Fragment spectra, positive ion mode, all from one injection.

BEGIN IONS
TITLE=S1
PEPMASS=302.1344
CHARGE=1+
54.0346 2
56.9656 1
57.0343 2
61.0292 2
69.0342 5 C4H5O+
70.0659 2
73.0291 2
81.0453 52 C4H5N2+
84.0814 1
85.0290 7 C4H5O2+
97.0288 3
110.0714 4 C5H8N3+
122.0714 33 C6H8N3+
139.0502 1
140.0816 100 C6H10N3O+
178.0493 1
179.1179 2
302.1344 90 C12H20N3O6+ precursor
END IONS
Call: C12H20N3O6+; most likely C12H19N3O6 as [M+H]+. No structure assigned. Confidence 0.96. Energy setting: 27.5.
Chance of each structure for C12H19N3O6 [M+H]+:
  Cc1ncc(COC2OC(CO)C(O)C(O)C2O)c(N)n1 (in silico) 16%
  something else 84%

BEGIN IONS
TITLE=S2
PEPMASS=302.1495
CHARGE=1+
70.0659 38
114.0552 20
115.0545 4
116.0708 18
117.0577 4
125.0711 6
130.0651 20
132.0808 52 C9H10N+
142.0651 7
144.0807 16 C10H10N+
159.0916 100 C10H11N2+
160.0758 6
170.0599 24 C11H8NO+
171.0769 4
172.0757 4
257.1283 4 C15H17N2O2+ (CH3NO lost)
285.1232 46 C16H17N2O3+ (NH3 lost)
302.1483 4 C16H20N3O3+ precursor
END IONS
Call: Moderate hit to trp-pro, NC(Cc1c[nH]c2ccccc12)C(=O)N1CCCC1C(=O)O; C16H19N3O3 as [M+H]+. The formula is firmer than the structure. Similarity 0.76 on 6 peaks. Energy setting: 27.5.

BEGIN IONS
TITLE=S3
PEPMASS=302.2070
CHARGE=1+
55.0550 6 C4H7+
70.0659 7 C4H8N+
72.0815 100 C4H10N+
84.0450 5 C4H6NO+
84.0812 5 C5H10N+
86.0970 43 C5H12N+
91.0548 2
130.0654 2
132.1021 8 C6H14NO2+
143.1178 62 C7H15N2O+
157.1335 15 C8H17N2O+
171.1127 24 C8H15N2O2+
185.1285 6 C9H17N2O2+
203.1396 3
231.1707 3
239.0813 9
257.0920 10
285.0871 2
END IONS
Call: C14H28N3O4+; most likely C14H27N3O4 as [M+H]+. No structure assigned. Confidence 0.98. Energy setting: 27.5.
Chance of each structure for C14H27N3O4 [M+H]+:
  Ala-Val-Ile, CCC(C)C(NC(=O)C(NC(=O)C(C)N)C(C)C)C(=O)O 17%
  Ala-Val-Leu, CC(C)CC(NC(=O)C(NC(=O)C(C)N)C(C)C)C(=O)O 12%
  something else 71%

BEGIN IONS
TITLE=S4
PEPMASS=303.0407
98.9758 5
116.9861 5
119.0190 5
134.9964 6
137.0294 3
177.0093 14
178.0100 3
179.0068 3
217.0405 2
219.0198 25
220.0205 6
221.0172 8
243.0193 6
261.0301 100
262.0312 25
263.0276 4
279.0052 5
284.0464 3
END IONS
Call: Unknown. Energy setting: 27.5.

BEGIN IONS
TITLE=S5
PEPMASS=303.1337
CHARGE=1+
67.0550 8 C5H7+
81.0706 8 C6H9+
91.0547 7 C7H7+
93.0704 7 C7H9+
95.0861 8 C7H11+
105.0703 8 C8H9+
107.0860 6 C8H11+
119.0858 7 C9H11+
153.0182 6 C7H5O4+
170.0965 8 C12H12N+
187.1235 10 C12H15N2+
198.0914 30 C13H12NO+
215.1181 21 C13H15N2O+ (C3H4O3 lost)
226.0864 7 C14H12NO2+ (C2H7NO2 lost)
229.0492 6 C13H9O4+ (C3H10N2 lost)
243.1129 94 C14H15N2O2+ (C2H4O2 lost)
285.1233 100 C16H17N2O3+ (H2O lost)
303.1319 10 C16H19N2O4+ precursor
END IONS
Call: C16H19N2O4+; most likely C16H18N2O4 as [M+H]+. No structure assigned. Confidence 0.89. Energy setting: 27.5.
Chance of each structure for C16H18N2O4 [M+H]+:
  C=CC1=C(C)C(=O)NC1=CC1=C(C)C(CCC(=O)O)C(=O)N1 7%
  C=CC1=C(C)C(=CC2=C(C)C(CCC(=O)O)C(=O)N2)NC1=O 5%
  something else 88%

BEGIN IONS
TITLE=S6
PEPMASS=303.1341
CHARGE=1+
67.0550 6 C5H7+
91.0549 6 C7H7+
93.0706 5 C7H9+
95.0498 5 C6H7O+
120.0811 8 C8H10N+
122.0604 10 C7H8NO+
136.0757 18 C8H10NO+
138.0550 9 C7H8NO2+
138.0913 8 C8H12NO+
145.1010 6 C11H13+
162.0550 8 C9H8NO2+
163.0391 6 C9H7O3+
187.1114 5 C13H15O+
216.1021 9 C13H14NO2+ (C3H5NO2 lost)
258.1126 14 C15H16NO3+ (CH3NO lost)
285.1231 10 C16H17N2O3+ (H2O lost)
286.1068 8 C16H16NO4+ (NH3 lost)
303.1338 100 C16H19N2O4+ precursor
END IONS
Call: The ion is C16H19N2O4+. Confidence 0.99. Energy setting: 27.5.

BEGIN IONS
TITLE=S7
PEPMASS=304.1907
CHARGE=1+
67.0549 2
69.0706 4
79.0549 2
81.0704 2
88.0761 2
91.0547 2
93.0706 3
95.0859 2
97.0653 2
107.0860 2
110.0366 7
111.0443 4 C6H7O2+
125.0600 11 C7H9O2+
137.0472 5
137.0596 3
152.0706 100 C8H10NO2+
256.2636 2
304.1917 3 C18H26NO3+ precursor
END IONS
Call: The ion is C18H26NO3+. Confidence 0.99. Energy setting: 27.5.

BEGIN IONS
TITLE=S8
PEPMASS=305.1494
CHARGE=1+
53.0393 1
67.0550 1
81.0704 1
91.0547 4 C7H7+
93.0704 3
95.0496 2
108.0811 2
122.0600 3
124.0758 11 C7H10NO+
126.0548 2
136.0756 100 C8H10NO+
140.0706 2
152.0705 19 C8H10NO2+
164.0705 76 C9H10NO2+
170.0811 5 C8H12NO3+
182.0811 15 C9H12NO3+
287.1384 2
305.1493 1 C16H21N2O4+ precursor
END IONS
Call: The ion is C16H21N2O4+. Class: Pyridines and derivatives. Confidence 1.00. Energy setting: 27.5.

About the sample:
Species named by the depositors: Vachellia farnesiana
MS platform: Q Exactive
Project: Reference metabolome of Vachellia farnesiana, several tissues, redundant spectra removed
